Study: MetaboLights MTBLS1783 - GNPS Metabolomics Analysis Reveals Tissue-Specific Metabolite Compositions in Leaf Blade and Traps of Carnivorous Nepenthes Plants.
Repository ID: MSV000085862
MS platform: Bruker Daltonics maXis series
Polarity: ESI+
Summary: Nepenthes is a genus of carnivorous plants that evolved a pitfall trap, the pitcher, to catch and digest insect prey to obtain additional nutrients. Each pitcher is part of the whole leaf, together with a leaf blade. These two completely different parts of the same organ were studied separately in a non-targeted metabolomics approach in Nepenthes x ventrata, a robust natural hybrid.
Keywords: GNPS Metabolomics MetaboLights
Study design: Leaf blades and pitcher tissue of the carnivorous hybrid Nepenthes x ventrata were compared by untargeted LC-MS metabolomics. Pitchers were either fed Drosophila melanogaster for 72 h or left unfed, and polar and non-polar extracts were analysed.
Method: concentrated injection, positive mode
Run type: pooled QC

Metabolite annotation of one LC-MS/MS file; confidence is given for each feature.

{"id": "F1", "precursor_charge": "1+", "retention_time_s": 1191, "pepmass": 447.3453, "x": [71.0855, 77.0390, 81.0702, 93.8596, 95.0863, 107.0843, 119.0852, 123.1154, 136.1222, 138.0676, 152.8511, 159.1183, 165.0513, 165.0908, 166.0958, 167.0703, 167.1249, 168.0742, 175.1680, 177.0908, 235.1322, 249.1460, 273.8716, 370.3245, 413.3440, 415.0267, 445.3708, 447.3423], "I": [89, 87, 56, 63, 68, 68, 144, 53, 58, 54, 64, 64, 63, 672, 66, 999, 89, 87, 73, 79, 68, 56, 61, 54, 66, 61, 71, 61], "annotation": ["C5H11+", "C6H5+", "C6H9+", "", "C7H11+", "", "C9H11+", "", "", "", "", "", "", "C10H13O2+", "", "C9H11O3+", "", "", "", "C11H13O2+", "C14H19O3+", "", "", "", "", "", "", "precursor"]}
Interpretation: Composition C28H47O4+; not identified further.

{"id": "F2", "precursor_charge": "1+", "retention_time_s": 1197, "pepmass": 463.3399, "x": [55.0532, 67.0569, 69.0698, 93.0732, 95.0838, 121.0619, 123.1160, 133.0639, 137.0603, 141.0533, 165.0544, 165.0952, 167.0707, 167.1395, 168.0723, 189.1239, 191.0673, 203.1385, 205.0857, 219.0963, 227.1011, 245.1531, 303.2000, 332.2451, 353.2332, 427.3163, 445.3330, 446.3407], "I": [92, 99, 218, 111, 177, 102, 145, 94, 80, 126, 206, 80, 999, 77, 169, 85, 97, 90, 77, 104, 92, 121, 82, 123, 87, 227, 382, 181], "annotation": ["C4H7+", "", "C5H9+", "", "", "", "C9H15+", "C9H9O+", "C8H9O2+", "", "C9H9O3+", "", "C9H11O3+", "", "", "", "", "", "C12H13O3+", "", "", "C16H21O2+", "", "", "C20H33O5+", "", "", "C28H46O4+•"]}
Interpretation: Composition C28H47O5+; not identified further.

{"id": "F3", "precursor_charge": "1+", "retention_time_s": 1198, "pepmass": 463.3407, "x": [56.0580, 65.0373, 69.0687, 81.0706, 83.0876, 85.0301, 85.0661, 102.8560, 111.1154, 116.0614, 121.1019, 124.0313, 137.0593, 139.0381, 151.0744, 165.0531, 167.0704, 168.0750, 179.0737, 187.0758, 187.1136, 203.1051, 207.1008, 235.1384, 240.2401, 445.3386, 446.3412, 447.3385], "I": [109, 100, 126, 96, 90, 94, 94, 111, 94, 94, 100, 122, 183, 92, 216, 166, 999, 113, 107, 92, 150, 118, 153, 105, 98, 284, 111, 107], "annotation": ["", "", "", "C6H9+", "", "", "", "", "", "", "C9H13+", "", "C8H9O2+", "C7H7O3+", "C9H11O2+", "", "C9H11O3+", "", "", "C12H11O2+", "", "", "C12H15O3+", "", "", "", "", ""]}
Interpretation: Composition C28H47O5+; not identified further.

{"id": "F4", "precursor_charge": "1+", "retention_time_s": 1199, "pepmass": 463.3409, "x": [69.0708, 71.0919, 81.0692, 93.0857, 95.0861, 97.1022, 109.1020, 111.1155, 123.1131, 131.0838, 137.1328, 138.9687, 139.0754, 147.0796, 151.1908, 153.0561, 165.0540, 165.1689, 166.9911, 167.0702, 175.0770, 181.0845, 191.0705, 193.0837, 243.1390, 266.9128, 427.3154, 445.3362], "I": [220, 77, 138, 95, 176, 110, 239, 97, 88, 105, 101, 83, 160, 90, 107, 107, 147, 165, 108, 999, 81, 132, 95, 162, 79, 92, 152, 411], "annotation": ["C5H9+", "", "C6H9+", "", "C7H11+", "", "C8H13+", "", "", "", "C10H17+", "", "C8H11O2+", "C10H11O+", "", "", "C9H9O3+", "", "", "C9H11O3+", "", "", "C11H11O3+", "", "", "", "", ""]}
Interpretation: Composition C28H47O5+; not identified further.

{"id": "F5", "precursor_charge": "1+", "retention_time_s": 1233, "pepmass": 461.3251, "x": [55.0532, 67.0544, 69.0695, 78.9750, 81.0696, 83.0850, 93.0686, 95.0852, 109.0996, 111.1168, 121.0632, 123.1143, 135.1158, 137.0591, 149.0594, 149.0950, 151.0766, 165.0573, 166.0613, 167.0698, 168.0736, 175.1089, 179.1030, 191.1770, 309.2780, 443.3128, 444.3239, 461.3254], "I": [38, 45, 121, 34, 66, 62, 104, 41, 66, 41, 38, 32, 88, 67, 72, 35, 124, 65, 48, 999, 85, 40, 33, 33, 75, 94, 40, 422], "annotation": ["", "C5H7+", "C5H9+", "", "C6H9+", "C6H11+", "", "C7H11+", "", "C8H15+", "", "", "C10H15+", "C8H9O2+", "C9H9O2+", "", "", "", "", "C9H11O3+", "", "", "", "", "C20H37O2+", "", "", "precursor"]}
Interpretation: Composition C28H45O5+; not identified further.

{"id": "F6", "precursor_charge": "1+", "retention_time_s": 1234, "pepmass": 461.3249, "x": [69.0703, 79.0549, 81.0696, 93.0695, 95.0844, 97.0644, 107.0838, 123.1164, 135.0788, 135.1166, 137.0605, 149.0592, 149.1318, 151.0750, 153.0553, 165.0535, 165.0928, 167.0697, 168.0715, 179.1800, 189.0906, 215.1025, 217.1228, 233.1152, 425.3071, 426.3074, 443.3132, 461.3247], "I": [126, 35, 111, 66, 77, 44, 47, 35, 36, 37, 46, 62, 31, 44, 31, 143, 36, 999, 53, 31, 44, 37, 44, 32, 42, 32, 58, 317], "annotation": ["C5H9+", "", "C6H9+", "C7H9+", "", "C6H9O+", "", "", "", "", "C8H9O2+", "C9H9O2+", "", "C9H11O2+", "", "C9H9O3+", "", "C9H11O3+", "", "", "C12H13O2+", "", "C14H17O2+", "", "", "", "C28H43O4+", "precursor"]}
Interpretation: Composition C28H45O5+; not identified further.

{"id": "F7", "precursor_charge": "1+", "retention_time_s": 1319, "pepmass": 639.2452, "x": [175.0892, 251.1238, 435.2510, 448.2297, 451.1814, 461.2216, 465.1878, 466.1973, 479.2504, 480.2067, 491.2415, 506.1978, 507.1890, 507.2326, 517.2225, 518.1800, 518.2237, 519.2025, 523.2327, 535.2379, 537.2159, 551.2289, 552.2350, 553.2378, 562.2202, 579.2177, 621.2388, 639.2485], "I": [123, 97, 97, 112, 130, 155, 270, 189, 115, 135, 153, 119, 141, 144, 249, 97, 119, 94, 139, 267, 105, 186, 173, 108, 141, 135, 153, 999], "annotation": ["C7H15N2OS+", "", "", "", "", "", "", "", "", "", "", "", "", "", "", "C30H29FNO4S+", "", "C34H26F3N2+", "", "", "", "C35H30F3N2O+", "", "", "", "C34H34F3O3S+", "C35H36F3N2O3S+", "precursor"]}
Interpretation: Formula only (level 4): C35H37F3N2O4S, [M+H]+.

{"id": "F8", "precursor_charge": "1+", "retention_time_s": 1373, "pepmass": 613.4812, "x": [57.0700, 81.0692, 91.0537, 93.0692, 95.0846, 97.0643, 97.1000, 105.0676, 107.0861, 109.0997, 113.0962, 121.1021, 123.1168, 133.1021, 145.1007, 147.1165, 149.1328, 157.1015, 159.1168, 161.1327, 163.1484, 173.1306, 175.1479, 187.1485, 259.2095, 261.2202, 335.2578, 613.4829], "I": [60, 244, 58, 75, 257, 65, 126, 58, 138, 185, 60, 128, 173, 67, 176, 102, 128, 63, 127, 164, 124, 65, 73, 150, 110, 59, 168, 999], "annotation": ["C4H9+", "C6H9+", "C7H7+", "C7H9+", "C7H11+", "C6H9O+", "", "", "C8H11+", "", "C7H13O+", "", "C9H15+", "", "C11H13+", "C11H15+", "C11H17+", "C12H13+", "C12H15+", "C12H17+", "C12H19+", "", "C13H19+", "C14H19+", "", "C18H29O+", "C21H35O3+", "precursor"]}
Interpretation: Likely formula C39H64O5 ([M+H]+, ion C39H65O5+). Likely class: Glycerolipids.

{"id": "F9", "precursor_charge": "1+", "retention_time_s": 1374, "pepmass": 613.4829, "x": [69.0705, 79.0534, 81.0705, 83.0848, 89.0592, 91.0540, 93.0687, 95.0863, 105.0689, 107.0849, 109.1009, 119.0862, 121.1015, 131.0875, 133.0998, 135.1147, 147.1154, 159.1142, 161.1319, 163.1470, 173.1345, 175.1476, 201.1651, 213.1611, 333.2452, 335.2589, 337.2671, 613.4835], "I": [54, 47, 63, 65, 51, 58, 120, 106, 73, 72, 240, 102, 109, 59, 78, 81, 69, 91, 84, 58, 51, 80, 62, 52, 47, 64, 100, 999], "annotation": ["C5H9+", "C6H7+", "C6H9+", "C6H11+", "", "C7H7+", "", "C7H11+", "C8H9+", "C8H11+", "C8H13+", "C9H11+", "C9H13+", "", "", "", "", "", "C12H17+", "C12H19+", "", "C13H19+", "", "", "", "C21H35O3+", "", "precursor"]}
Interpretation: Likely formula C39H64O5 ([M+H]+, ion C39H65O5+). Likely class: Glycerolipids.

{"id": "F10", "precursor_charge": "1+", "retention_time_s": 1379, "pepmass": 613.4817, "x": [67.0538, 69.0702, 81.0705, 83.0859, 93.0701, 95.0857, 105.0696, 107.0855, 109.1004, 111.1168, 119.0859, 121.1004, 123.1164, 131.0852, 133.0999, 135.1167, 145.0995, 147.1163, 149.1321, 159.1161, 161.1331, 173.1330, 259.2052, 261.2204, 335.2579, 336.2638, 337.2715, 613.4830], "I": [44, 54, 146, 40, 89, 191, 72, 100, 89, 42, 56, 168, 125, 40, 130, 107, 72, 116, 63, 115, 51, 55, 58, 70, 63, 49, 78, 999], "annotation": ["C5H7+", "C5H9+", "C6H9+", "C6H11+", "C7H9+", "C7H11+", "C8H9+", "C8H11+", "C8H13+", "C8H15+", "C9H11+", "C9H13+", "C9H15+", "C10H11+", "", "C10H15+", "", "C11H15+", "C11H17+", "C12H15+", "C12H17+", "C13H17+", "C18H27O+", "C18H29O+", "C21H35O3+", "", "", "precursor"]}
Interpretation: Likely formula C39H64O5 ([M+H]+, ion C39H65O5+).

{"id": "F11", "precursor_charge": "1+", "retention_time_s": 1380, "pepmass": 613.4807, "x": [67.0549, 81.0698, 83.0863, 93.0690, 95.0852, 107.0851, 109.1004, 119.0854, 121.1014, 123.1163, 131.0873, 133.0995, 135.1163, 145.0993, 147.1166, 149.1298, 159.1172, 161.1322, 173.1315, 201.1645, 259.2040, 261.2201, 299.2384, 333.2437, 335.2590, 337.2732, 595.4698, 613.4821], "I": [42, 119, 36, 80, 235, 119, 121, 50, 149, 77, 40, 117, 158, 42, 147, 70, 59, 46, 36, 46, 34, 91, 43, 42, 79, 52, 40, 999], "annotation": ["C5H7+", "C6H9+", "C6H11+", "C7H9+", "C7H11+", "C8H11+", "C8H13+", "C9H11+", "C9H13+", "C9H15+", "", "", "C10H15+", "", "C11H15+", "", "C12H15+", "C12H17+", "C13H17+", "C15H21+", "", "C18H29O+", "", "", "C21H35O3+", "C21H37O3+", "C39H63O4+", "precursor"]}
Interpretation: Likely formula C39H64O5 ([M+H]+, ion C39H65O5+). Likely class: Glycerolipids.

{"id": "F12", "precursor_charge": "1+", "retention_time_s": 1380, "pepmass": 613.4813, "x": [67.0538, 69.0699, 81.0691, 91.0539, 93.0698, 95.0849, 105.0700, 107.0848, 109.1016, 119.0845, 121.1010, 123.1164, 131.0863, 133.1010, 135.1176, 147.1169, 149.1324, 159.1173, 161.1327, 173.1338, 175.1460, 187.1472, 201.1636, 259.2028, 261.2208, 331.3145, 335.2588, 613.4833], "I": [50, 41, 137, 43, 107, 202, 47, 54, 90, 89, 84, 82, 69, 124, 65, 49, 64, 119, 68, 49, 39, 68, 39, 40, 70, 51, 70, 999], "annotation": ["C5H7+", "C5H9+", "C6H9+", "C7H7+", "C7H9+", "C7H11+", "C8H9+", "C8H11+", "C8H13+", "C9H11+", "C9H13+", "C9H15+", "C10H11+", "C10H13+", "C10H15+", "C11H15+", "C11H17+", "C12H15+", "C12H17+", "", "", "C14H19+", "C15H21+", "", "C18H29O+", "", "C21H35O3+", "precursor"]}
Interpretation: Likely formula C39H64O5 ([M+H]+, ion C39H65O5+).
